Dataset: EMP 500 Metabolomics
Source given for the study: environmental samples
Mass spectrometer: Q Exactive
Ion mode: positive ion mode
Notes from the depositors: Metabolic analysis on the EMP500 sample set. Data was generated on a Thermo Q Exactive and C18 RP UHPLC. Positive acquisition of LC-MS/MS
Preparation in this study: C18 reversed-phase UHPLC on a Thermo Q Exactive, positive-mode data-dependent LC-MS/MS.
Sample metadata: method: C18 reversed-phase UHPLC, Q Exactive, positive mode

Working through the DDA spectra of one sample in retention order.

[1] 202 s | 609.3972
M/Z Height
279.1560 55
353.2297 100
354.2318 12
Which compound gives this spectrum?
No annotation.

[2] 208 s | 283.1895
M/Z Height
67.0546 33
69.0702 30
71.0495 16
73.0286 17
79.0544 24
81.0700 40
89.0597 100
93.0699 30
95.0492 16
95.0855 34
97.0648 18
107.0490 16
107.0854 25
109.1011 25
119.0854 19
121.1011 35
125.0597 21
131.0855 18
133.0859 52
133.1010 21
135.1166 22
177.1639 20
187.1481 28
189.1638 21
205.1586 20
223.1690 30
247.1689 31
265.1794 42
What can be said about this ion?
Ion formula C16H27O4+; adduct and structure open.
Annotated peaks: 67.0546 C5H7+ | 69.0702 C5H9+ | 71.0495 C4H7O+ | 73.0286 C3H5O2+ | 79.0544 C6H7+ | 81.0700 C6H9+ | 93.0699 C7H9+ | 95.0492 C6H7O+ | 95.0855 C7H11+ | 97.0648 C6H9O+ | 107.0490 C7H7O+ | 107.0854 C8H11+ | 109.1011 C8H13+ | 119.0854 C9H11+ | 121.1011 C9H13+ | 125.0597 C7H9O2+ | 131.0855 C10H11+ | 133.1010 C10H13+ | 135.1166 C10H15+ | 177.1639 C13H21+ | 187.1481 C14H19+ | 189.1638 C14H21+ | 205.1586 C14H21O+ | 223.1690 C14H23O2+ | 247.1689 C16H23O2+ | 265.1794 C16H25O3+

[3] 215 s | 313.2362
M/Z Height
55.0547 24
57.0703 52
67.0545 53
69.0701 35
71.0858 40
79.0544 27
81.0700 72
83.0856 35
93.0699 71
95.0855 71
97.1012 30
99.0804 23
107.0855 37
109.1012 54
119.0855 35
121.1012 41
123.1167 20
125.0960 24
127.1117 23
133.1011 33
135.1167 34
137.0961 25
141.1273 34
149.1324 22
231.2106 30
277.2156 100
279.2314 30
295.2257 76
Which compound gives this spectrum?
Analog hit: FA 18:2;O3 | [M+H-H2O]+ | delta +2.0157 | +H2. That gives C18H33O4+. Reads as two more hydrogens (a reduced form). The scaffold is a hypothesis.
Annotated peaks: 55.0547 C4H7+ | 57.0703 C4H9+ | 67.0545 C5H7+ | 69.0701 C5H9+ | 71.0858 C5H11+ | 79.0544 C6H7+ | 81.0700 C6H9+ | 83.0856 C6H11+ | 93.0699 C7H9+ | 95.0855 C7H11+ | 97.1012 C7H13+ | 99.0804 C6H11O+ | 107.0855 C8H11+ | 109.1012 C8H13+ | 119.0855 C9H11+ | 121.1012 C9H13+ | 123.1167 C9H15+ | 125.0960 C8H13O+ | 127.1117 C8H15O+ | 133.1011 C10H13+ | 135.1167 C10H15+ | 137.0961 C9H13O+ | 149.1324 C11H17+ | 231.2106 C17H27+ | 277.2156 C18H29O2+ | 295.2257 C18H31O3+

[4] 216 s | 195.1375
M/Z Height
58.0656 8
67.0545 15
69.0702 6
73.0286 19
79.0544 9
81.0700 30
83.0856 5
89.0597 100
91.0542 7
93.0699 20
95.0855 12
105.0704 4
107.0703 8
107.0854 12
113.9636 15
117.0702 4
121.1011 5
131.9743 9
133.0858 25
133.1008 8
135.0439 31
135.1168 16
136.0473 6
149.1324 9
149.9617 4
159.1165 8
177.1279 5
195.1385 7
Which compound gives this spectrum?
Ion formula C12H19O2+; adduct and structure open.
Annotated peaks: 67.0545 C5H7+ | 69.0702 C5H9+ | 73.0286 C3H5O2+ | 79.0544 C6H7+ | 81.0700 C6H9+ | 83.0856 C6H11+ | 91.0542 C7H7+ | 93.0699 C7H9+ | 95.0855 C7H11+ | 105.0704 C8H9+ | 107.0854 C8H11+ | 117.0702 C9H9+ | 121.1011 C9H13+ | 133.1008 C10H13+ | 135.1168 C10H15+ | 149.1324 C11H17+ | 159.1165 C12H15+ | 177.1279 C12H17O+ | 195.1385 C12H19O2+ (precursor)

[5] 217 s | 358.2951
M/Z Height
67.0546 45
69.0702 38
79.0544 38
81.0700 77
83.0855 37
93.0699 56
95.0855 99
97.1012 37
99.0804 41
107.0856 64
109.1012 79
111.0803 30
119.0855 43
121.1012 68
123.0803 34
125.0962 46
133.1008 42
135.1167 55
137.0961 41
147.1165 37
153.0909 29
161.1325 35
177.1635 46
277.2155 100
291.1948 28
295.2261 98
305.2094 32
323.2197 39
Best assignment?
Likely formula C20H36O4 ([M+NH4]+, ion C20H40NO4+).
Annotated peaks: 67.0546 C5H7+ | 69.0702 C5H9+ | 79.0544 C6H7+ | 81.0700 C6H9+ | 83.0855 C6H11+ | 93.0699 C7H9+ | 95.0855 C7H11+ | 97.1012 C7H13+ | 99.0804 C6H11O+ | 107.0856 C8H11+ | 109.1012 C8H13+ | 111.0803 C7H11O+ | 119.0855 C9H11+ | 121.1012 C9H13+ | 123.0803 C8H11O+ | 125.0962 C8H13O+ | 133.1008 C10H13+ | 135.1167 C10H15+ | 137.0961 C9H13O+ | 147.1165 C11H15+ | 153.0909 C9H13O2+ | 161.1325 C12H17+ | 177.1635 C13H21+ | 277.2155 C18H29O2+ | 295.2261 C18H31O3+

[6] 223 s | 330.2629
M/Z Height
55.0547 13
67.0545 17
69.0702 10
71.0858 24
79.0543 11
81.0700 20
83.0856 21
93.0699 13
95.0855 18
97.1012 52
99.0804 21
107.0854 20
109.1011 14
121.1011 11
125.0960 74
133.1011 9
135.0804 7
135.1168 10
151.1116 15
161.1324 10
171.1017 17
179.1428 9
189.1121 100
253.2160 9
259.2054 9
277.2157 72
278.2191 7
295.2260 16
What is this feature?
Likely formula C18H32O4 ([M+NH4]+, ion C18H36NO4+). Class: Fatty Acyls.
Annotated peaks: 55.0547 C4H7+ | 67.0545 C5H7+ | 69.0702 C5H9+ | 71.0858 C5H11+ | 79.0543 C6H7+ | 81.0700 C6H9+ | 83.0856 C6H11+ | 93.0699 C7H9+ | 95.0855 C7H11+ | 97.1012 C7H13+ | 99.0804 C6H11O+ | 107.0854 C8H11+ | 109.1011 C8H13+ | 121.1011 C9H13+ | 125.0960 C8H13O+ | 133.1011 C10H13+ | 135.0804 C9H11O+ | 135.1168 C10H15+ | 151.1116 C10H15O+ | 161.1324 C12H17+ | 171.1017 C9H15O3+ | 179.1428 C12H19O+ | 189.1121 C9H17O4+ | 253.2160 C16H29O2+ | 259.2054 C18H27O+ | 277.2157 C18H29O2+ | 295.2260 C18H31O3+

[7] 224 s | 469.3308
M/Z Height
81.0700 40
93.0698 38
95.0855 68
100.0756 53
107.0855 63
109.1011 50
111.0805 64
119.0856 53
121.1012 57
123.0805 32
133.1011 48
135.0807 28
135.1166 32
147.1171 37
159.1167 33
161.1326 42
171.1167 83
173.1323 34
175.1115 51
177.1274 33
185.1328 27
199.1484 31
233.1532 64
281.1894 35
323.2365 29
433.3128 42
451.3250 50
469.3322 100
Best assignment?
Ion formula C30H45O4+; adduct and structure open.
Annotated peaks: 81.0700 C6H9+ | 93.0698 C7H9+ | 95.0855 C7H11+ | 107.0855 C8H11+ | 109.1011 C8H13+ | 111.0805 C7H11O+ | 119.0856 C9H11+ | 121.1012 C9H13+ | 123.0805 C8H11O+ | 133.1011 C10H13+ | 135.0807 C9H11O+ | 135.1166 C10H15+ | 147.1171 C11H15+ | 159.1167 C12H15+ | 161.1326 C12H17+ | 171.1167 C13H15+ | 173.1323 C13H17+ | 175.1115 C12H15O+ | 177.1274 C12H17O+ | 185.1328 C14H17+ | 199.1484 C15H19+ | 233.1532 C15H21O2+ | 281.1894 C20H25O+ | 323.2365 C23H31O+ | 469.3322 C30H45O4+ (precursor)

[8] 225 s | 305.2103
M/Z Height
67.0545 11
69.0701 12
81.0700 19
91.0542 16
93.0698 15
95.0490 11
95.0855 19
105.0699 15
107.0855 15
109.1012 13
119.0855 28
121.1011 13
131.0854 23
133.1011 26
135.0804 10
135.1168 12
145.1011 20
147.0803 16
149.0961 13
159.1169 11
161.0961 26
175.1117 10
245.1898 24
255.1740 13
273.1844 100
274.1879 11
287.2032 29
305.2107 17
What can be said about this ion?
Level 3: related to the [M+H-2H2O]+ ion of Butaprost, CCCC1(C(O)CC=CC2C(O)CC(=O)C2CCCCCCC(=O)OC)CCC1, with -C5H8 (-68.0626 Da). That gives C19H29O3+. The scaffold is a hypothesis.
Annotated peaks: 67.0545 C5H7+ | 69.0701 C5H9+ | 81.0700 C6H9+ | 91.0542 C7H7+ | 93.0698 C7H9+ | 95.0855 C7H11+ | 105.0699 C8H9+ | 107.0855 C8H11+ | 109.1012 C8H13+ | 119.0855 C9H11+ | 121.1011 C9H13+ | 131.0854 C10H11+ | 133.1011 C10H13+ | 135.1168 C10H15+ | 145.1011 C11H13+ | 159.1169 C12H15+ | 161.0961 C11H13O+ | 175.1117 C12H15O+ | 245.1898 C17H25O+ | 255.1740 C18H23O+ | 273.1844 C18H25O2+ | 305.2107 C19H29O3+ (precursor)

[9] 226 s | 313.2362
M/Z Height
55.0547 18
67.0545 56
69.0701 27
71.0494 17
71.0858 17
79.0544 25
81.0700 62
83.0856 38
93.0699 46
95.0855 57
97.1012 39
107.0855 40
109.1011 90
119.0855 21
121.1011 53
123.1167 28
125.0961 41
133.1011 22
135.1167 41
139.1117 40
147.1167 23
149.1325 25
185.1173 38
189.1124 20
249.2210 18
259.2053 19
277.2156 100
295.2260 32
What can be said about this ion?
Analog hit: FA 18:2;O3 | [M+H-H2O]+ | delta +2.0157 | +H2. Ion formula C18H33O4+. Reads as two more hydrogens (a reduced form). The formula is firmer than the structure.
Annotated peaks: 55.0547 C4H7+ | 67.0545 C5H7+ | 69.0701 C5H9+ | 71.0858 C5H11+ | 79.0544 C6H7+ | 81.0700 C6H9+ | 83.0856 C6H11+ | 93.0699 C7H9+ | 95.0855 C7H11+ | 97.1012 C7H13+ | 107.0855 C8H11+ | 109.1011 C8H13+ | 119.0855 C9H11+ | 121.1011 C9H13+ | 123.1167 C9H15+ | 125.0961 C8H13O+ | 133.1011 C10H13+ | 135.1167 C10H15+ | 139.1117 C9H15O+ | 147.1167 C11H15+ | 149.1325 C11H17+ | 259.2053 C18H27O+ | 277.2156 C18H29O2+ | 295.2260 C18H31O3+

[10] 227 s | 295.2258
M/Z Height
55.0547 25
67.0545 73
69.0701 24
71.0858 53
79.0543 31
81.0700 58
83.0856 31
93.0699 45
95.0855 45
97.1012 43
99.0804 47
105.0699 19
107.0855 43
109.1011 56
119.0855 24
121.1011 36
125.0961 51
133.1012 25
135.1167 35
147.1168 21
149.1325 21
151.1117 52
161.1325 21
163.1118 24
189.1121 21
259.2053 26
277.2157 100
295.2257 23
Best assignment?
Ion formula C18H31O3+; adduct and structure open.
Annotated peaks: 55.0547 C4H7+ | 67.0545 C5H7+ | 69.0701 C5H9+ | 71.0858 C5H11+ | 79.0543 C6H7+ | 81.0700 C6H9+ | 83.0856 C6H11+ | 93.0699 C7H9+ | 95.0855 C7H11+ | 97.1012 C7H13+ | 99.0804 C6H11O+ | 105.0699 C8H9+ | 107.0855 C8H11+ | 109.1011 C8H13+ | 119.0855 C9H11+ | 121.1011 C9H13+ | 125.0961 C8H13O+ | 133.1012 C10H13+ | 135.1167 C10H15+ | 147.1168 C11H15+ | 149.1325 C11H17+ | 151.1117 C10H15O+ | 161.1325 C12H17+ | 163.1118 C11H15O+ | 259.2053 C18H27O+ | 277.2157 C18H29O2+ | 295.2257 C18H31O3+ (precursor)

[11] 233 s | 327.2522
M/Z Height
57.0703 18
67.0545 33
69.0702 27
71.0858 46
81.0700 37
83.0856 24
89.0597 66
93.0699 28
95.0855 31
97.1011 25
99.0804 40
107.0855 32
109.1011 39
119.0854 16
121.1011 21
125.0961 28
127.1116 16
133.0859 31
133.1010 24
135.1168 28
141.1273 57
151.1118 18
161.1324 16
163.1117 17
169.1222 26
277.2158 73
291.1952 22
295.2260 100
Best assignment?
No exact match. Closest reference: FA 18:1;O methyl ester ([M+H-H2O]+ 295.2632), shifted by +31.9898 (+O2). Ion formula C19H35O4+. Treat the relationship as a lead only.
Annotated peaks: 57.0703 C4H9+ | 67.0545 C5H7+ | 69.0702 C5H9+ | 71.0858 C5H11+ | 81.0700 C6H9+ | 83.0856 C6H11+ | 93.0699 C7H9+ | 95.0855 C7H11+ | 97.1011 C7H13+ | 107.0855 C8H11+ | 109.1011 C8H13+ | 119.0854 C9H11+ | 121.1011 C9H13+ | 125.0961 C8H13O+ | 133.1010 C10H13+ | 135.1168 C10H15+ | 151.1118 C10H15O+ | 161.1324 C12H17+ | 169.1222 C10H17O2+ | 277.2158 C18H29O2+ | 295.2260 C18H31O3+

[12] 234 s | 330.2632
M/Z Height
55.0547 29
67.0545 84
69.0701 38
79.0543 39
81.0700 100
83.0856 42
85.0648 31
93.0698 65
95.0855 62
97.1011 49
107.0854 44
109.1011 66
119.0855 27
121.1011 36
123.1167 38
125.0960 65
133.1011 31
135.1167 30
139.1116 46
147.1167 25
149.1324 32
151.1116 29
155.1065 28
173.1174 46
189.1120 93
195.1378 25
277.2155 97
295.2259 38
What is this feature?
Likely formula C18H32O4 ([M+NH4]+, ion C18H36NO4+).
Annotated peaks: 55.0547 C4H7+ | 67.0545 C5H7+ | 69.0701 C5H9+ | 79.0543 C6H7+ | 81.0700 C6H9+ | 83.0856 C6H11+ | 85.0648 C5H9O+ | 93.0698 C7H9+ | 95.0855 C7H11+ | 97.1011 C7H13+ | 107.0854 C8H11+ | 109.1011 C8H13+ | 119.0855 C9H11+ | 121.1011 C9H13+ | 123.1167 C9H15+ | 125.0960 C8H13O+ | 133.1011 C10H13+ | 135.1167 C10H15+ | 139.1116 C9H15O+ | 147.1167 C11H15+ | 149.1324 C11H17+ | 151.1116 C10H15O+ | 155.1065 C9H15O2+ | 173.1174 C9H17O3+ | 189.1120 C9H17O4+ | 277.2155 C18H29O2+ | 295.2259 C18H31O3+

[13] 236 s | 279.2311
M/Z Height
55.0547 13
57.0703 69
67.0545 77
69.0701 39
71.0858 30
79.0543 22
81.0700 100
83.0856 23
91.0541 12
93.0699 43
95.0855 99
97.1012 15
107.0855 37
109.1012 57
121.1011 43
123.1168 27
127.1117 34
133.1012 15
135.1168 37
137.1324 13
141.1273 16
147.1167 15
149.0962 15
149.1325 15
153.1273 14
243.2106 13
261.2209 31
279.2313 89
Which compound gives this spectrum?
Ion formula C18H31O2+; adduct and structure open. Class: Fatty Acyls.
Annotated peaks: 55.0547 C4H7+ | 57.0703 C4H9+ | 67.0545 C5H7+ | 69.0701 C5H9+ | 71.0858 C5H11+ | 79.0543 C6H7+ | 81.0700 C6H9+ | 83.0856 C6H11+ | 91.0541 C7H7+ | 93.0699 C7H9+ | 95.0855 C7H11+ | 97.1012 C7H13+ | 107.0855 C8H11+ | 109.1012 C8H13+ | 121.1011 C9H13+ | 123.1168 C9H15+ | 127.1117 C8H15O+ | 133.1012 C10H13+ | 135.1168 C10H15+ | 137.1324 C10H17+ | 141.1273 C9H17O+ | 147.1167 C11H15+ | 149.0962 C10H13O+ | 149.1325 C11H17+ | 153.1273 C10H17O+ | 243.2106 C18H27+ | 261.2209 C18H29O+ | 279.2313 C18H31O2+ (precursor)

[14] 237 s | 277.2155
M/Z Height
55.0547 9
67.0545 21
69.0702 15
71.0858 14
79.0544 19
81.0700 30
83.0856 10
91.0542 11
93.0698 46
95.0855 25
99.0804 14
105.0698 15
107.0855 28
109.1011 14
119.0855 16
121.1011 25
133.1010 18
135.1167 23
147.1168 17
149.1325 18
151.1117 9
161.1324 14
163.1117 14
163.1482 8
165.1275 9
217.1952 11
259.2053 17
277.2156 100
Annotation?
Ion formula C18H29O2+; adduct and structure open.
Annotated peaks: 55.0547 C4H7+ | 67.0545 C5H7+ | 69.0702 C5H9+ | 71.0858 C5H11+ | 79.0544 C6H7+ | 81.0700 C6H9+ | 83.0856 C6H11+ | 91.0542 C7H7+ | 93.0698 C7H9+ | 95.0855 C7H11+ | 99.0804 C6H11O+ | 105.0698 C8H9+ | 107.0855 C8H11+ | 109.1011 C8H13+ | 119.0855 C9H11+ | 121.1011 C9H13+ | 133.1010 C10H13+ | 135.1167 C10H15+ | 147.1168 C11H15+ | 149.1325 C11H17+ | 151.1117 C10H15O+ | 161.1324 C12H17+ | 163.1117 C11H15O+ | 163.1482 C12H19+ | 165.1275 C11H17O+ | 217.1952 C16H25+ | 259.2053 C18H27O+ | 277.2156 C18H29O2+ (precursor)

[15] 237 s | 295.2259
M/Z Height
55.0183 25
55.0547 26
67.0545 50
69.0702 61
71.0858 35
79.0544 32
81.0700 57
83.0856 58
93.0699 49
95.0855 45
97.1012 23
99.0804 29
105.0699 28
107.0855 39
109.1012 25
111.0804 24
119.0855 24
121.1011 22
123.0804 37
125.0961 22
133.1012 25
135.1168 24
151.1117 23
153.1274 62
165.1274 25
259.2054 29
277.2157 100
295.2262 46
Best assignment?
Ion formula C18H31O3+; adduct and structure open.
Annotated peaks: 55.0183 C3H3O+ | 55.0547 C4H7+ | 67.0545 C5H7+ | 69.0702 C5H9+ | 71.0858 C5H11+ | 79.0544 C6H7+ | 81.0700 C6H9+ | 83.0856 C6H11+ | 93.0699 C7H9+ | 95.0855 C7H11+ | 97.1012 C7H13+ | 99.0804 C6H11O+ | 105.0699 C8H9+ | 107.0855 C8H11+ | 109.1012 C8H13+ | 111.0804 C7H11O+ | 119.0855 C9H11+ | 121.1011 C9H13+ | 123.0804 C8H11O+ | 125.0961 C8H13O+ | 133.1012 C10H13+ | 135.1168 C10H15+ | 151.1117 C10H15O+ | 153.1274 C10H17O+ | 165.1274 C11H17O+ | 259.2054 C18H27O+ | 277.2157 C18H29O2+ | 295.2262 C18H31O3+ (precursor)

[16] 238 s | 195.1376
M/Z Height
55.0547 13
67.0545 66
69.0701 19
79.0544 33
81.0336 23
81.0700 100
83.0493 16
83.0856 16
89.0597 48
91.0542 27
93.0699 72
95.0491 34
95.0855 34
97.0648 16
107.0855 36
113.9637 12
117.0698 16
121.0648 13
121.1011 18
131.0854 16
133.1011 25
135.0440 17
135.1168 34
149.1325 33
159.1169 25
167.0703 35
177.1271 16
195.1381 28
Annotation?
Ion formula C12H19O2+; adduct and structure open.
Annotated peaks: 55.0547 C4H7+ | 67.0545 C5H7+ | 69.0701 C5H9+ | 79.0544 C6H7+ | 81.0336 C5H5O+ | 81.0700 C6H9+ | 83.0493 C5H7O+ | 83.0856 C6H11+ | 91.0542 C7H7+ | 93.0699 C7H9+ | 95.0491 C6H7O+ | 95.0855 C7H11+ | 97.0648 C6H9O+ | 107.0855 C8H11+ | 117.0698 C9H9+ | 121.0648 C8H9O+ | 121.1011 C9H13+ | 131.0854 C10H11+ | 133.1011 C10H13+ | 135.1168 C10H15+ | 149.1325 C11H17+ | 159.1169 C12H15+ | 177.1271 C12H17O+ | 195.1381 C12H19O2+ (precursor)

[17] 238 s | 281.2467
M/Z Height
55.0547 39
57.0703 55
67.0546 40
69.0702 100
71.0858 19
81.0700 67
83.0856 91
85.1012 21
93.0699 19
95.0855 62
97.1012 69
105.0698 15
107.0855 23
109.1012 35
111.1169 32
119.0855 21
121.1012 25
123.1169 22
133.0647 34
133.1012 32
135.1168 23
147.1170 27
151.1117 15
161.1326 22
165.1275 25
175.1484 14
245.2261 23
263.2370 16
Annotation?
Ion formula C18H33O2+; adduct and structure open. Class: Fatty Acyls.
Annotated peaks: 55.0547 C4H7+ | 57.0703 C4H9+ | 67.0546 C5H7+ | 69.0702 C5H9+ | 71.0858 C5H11+ | 81.0700 C6H9+ | 83.0856 C6H11+ | 85.1012 C6H13+ | 93.0699 C7H9+ | 95.0855 C7H11+ | 97.1012 C7H13+ | 105.0698 C8H9+ | 107.0855 C8H11+ | 109.1012 C8H13+ | 111.1169 C8H15+ | 119.0855 C9H11+ | 121.1012 C9H13+ | 123.1169 C9H15+ | 133.1012 C10H13+ | 135.1168 C10H15+ | 147.1170 C11H15+ | 151.1117 C10H15O+ | 165.1275 C11H17O+ | 245.2261 C18H29+ | 263.2370 C18H31O+

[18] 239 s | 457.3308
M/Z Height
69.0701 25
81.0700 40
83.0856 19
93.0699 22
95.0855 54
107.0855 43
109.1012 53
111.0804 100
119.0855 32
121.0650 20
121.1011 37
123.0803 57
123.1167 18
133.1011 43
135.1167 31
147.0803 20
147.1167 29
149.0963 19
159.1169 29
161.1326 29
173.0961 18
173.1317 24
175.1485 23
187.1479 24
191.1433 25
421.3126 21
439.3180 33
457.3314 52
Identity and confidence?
Level 3: related to the [M+H]+ ion of Ergosterol peroxide, CC(C)C(C)C=CC(C)C1CCC2C1(C)CCC1C23C=CC2(CC(O)CCC12C)OO3, with +CO (+27.9949 Da). That gives C29H44O4 ([M+H]+). The link is tentative.
Annotated peaks: 69.0701 C5H9+ | 81.0700 C6H9+ | 83.0856 C6H11+ | 93.0699 C7H9+ | 95.0855 C7H11+ | 107.0855 C8H11+ | 109.1012 C8H13+ | 111.0804 C7H11O+ | 119.0855 C9H11+ | 121.0650 C8H9O+ | 121.1011 C9H13+ | 123.0803 C8H11O+ | 123.1167 C9H15+ | 133.1011 C10H13+ | 135.1167 C10H15+ | 147.0803 C10H11O+ | 147.1167 C11H15+ | 149.0963 C10H13O+ | 159.1169 C12H15+ | 161.1326 C12H17+ | 173.0961 C12H13O+ | 173.1317 C13H17+ | 175.1485 C13H19+ | 187.1479 C14H19+ | 191.1433 C13H19O+ | 421.3126 C29H41O2+ | 439.3180 C29H43O3+ | 457.3314 C29H45O4+ (precursor)

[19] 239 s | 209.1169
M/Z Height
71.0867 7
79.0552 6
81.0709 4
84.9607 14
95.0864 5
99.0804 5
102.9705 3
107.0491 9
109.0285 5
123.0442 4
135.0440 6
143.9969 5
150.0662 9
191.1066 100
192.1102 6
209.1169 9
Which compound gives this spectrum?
Likely formula C12H16O3 ([M+H]+, ion C12H17O3+).
Ranked candidates for C12H16O3 [M+H]+: 0.11 1-(2,4-dihydroxyphenyl)-1-hexanone, CCCCCC(=O)c1ccc(O)cc1O | 0.05 3-(5-pentylfuran-2-yl)prop-2-enoic acid, CCCCCc1ccc(C=CC(=O)O)o1 | 0.84 not listed
Annotated peaks: 79.0552 C6H7+ | 95.0864 C7H11+ | 99.0804 C6H11O+ | 107.0491 C7H7O+ | 109.0285 C6H5O2+ | 135.0440 C8H7O2+ | 191.1066 C12H15O2+ | 209.1169 C12H17O3+ (precursor)

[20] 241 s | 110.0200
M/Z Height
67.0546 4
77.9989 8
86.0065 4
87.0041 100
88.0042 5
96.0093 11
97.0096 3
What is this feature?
Unassigned.
